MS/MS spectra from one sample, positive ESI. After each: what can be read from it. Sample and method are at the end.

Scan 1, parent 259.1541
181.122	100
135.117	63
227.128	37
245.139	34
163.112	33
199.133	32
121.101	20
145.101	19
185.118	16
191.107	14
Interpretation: Likely formula C13H22O5 ([M+H]+, ion C13H23O5+). Elutes at 15.9 min.
Assigned peaks: m/z 121.101 C9H13+ (loss of C4H10O5) | m/z 135.117 C10H15+ (loss of C3H8O5) | m/z 145.101 C11H13+ (loss of C2H10O5) | m/z 163.112 C11H15O+ (loss of C2H8O4) | m/z 181.122 C11H17O2+ (loss of C2H6O3) | m/z 185.118 C10H17O3+ (loss of C3H6O2) | m/z 191.107 C12H15O2+ (loss of CH8O3) | m/z 199.133 C11H19O3+ (loss of C2H4O2) | m/z 227.128 C12H19O4+ (loss of CH4O) | m/z 245.139 C12H21O5+ (loss of CH2)

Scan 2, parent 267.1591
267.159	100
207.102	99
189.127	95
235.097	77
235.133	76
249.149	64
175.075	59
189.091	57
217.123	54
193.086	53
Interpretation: Composition C15H23O4+; not identified further. Elutes at 15.9 min.
Assigned peaks: m/z 189.091 C12H13O2+ (loss of C3H10O2) | m/z 189.127 C13H17O+ (loss of C2H6O3) | m/z 193.086 C11H13O3+ (loss of C4H10O) | m/z 207.102 C12H15O3+ (loss of C3H8O) | m/z 217.123 C14H17O2+ (loss of CH6O2) | m/z 235.133 C14H19O3+ (loss of CH4O) | m/z 249.149 C15H21O3+ (loss of H2O) | m/z 267.159 precursor

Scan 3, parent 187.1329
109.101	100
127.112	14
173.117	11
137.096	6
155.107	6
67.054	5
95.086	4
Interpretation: Likely formula C10H18O3 ([M+H]+, ion C10H19O3+). Elutes at 16.0 min.
Assigned peaks: m/z 67.054 C5H7+ (loss of C5H12O3) | m/z 95.086 C7H11+ (loss of C3H8O3) | m/z 109.101 C8H13+ (loss of C2H6O3) | m/z 127.112 C8H15O+ (loss of C2H4O2) | m/z 137.096 C9H13O+ (loss of CH6O2) | m/z 155.107 C9H15O2+ (loss of CH4O) | m/z 173.117 C9H17O3+ (loss of CH2)

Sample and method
Listed for the study as a whole: Synechococcus, environmental samples
Acquired on: Q Exactive HF
Preparation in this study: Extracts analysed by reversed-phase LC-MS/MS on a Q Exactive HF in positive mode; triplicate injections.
Method: positive mode LC-MS/MS, Q Exactive HF
Study: DOM Interlab-LCMS 2021 - Lab24
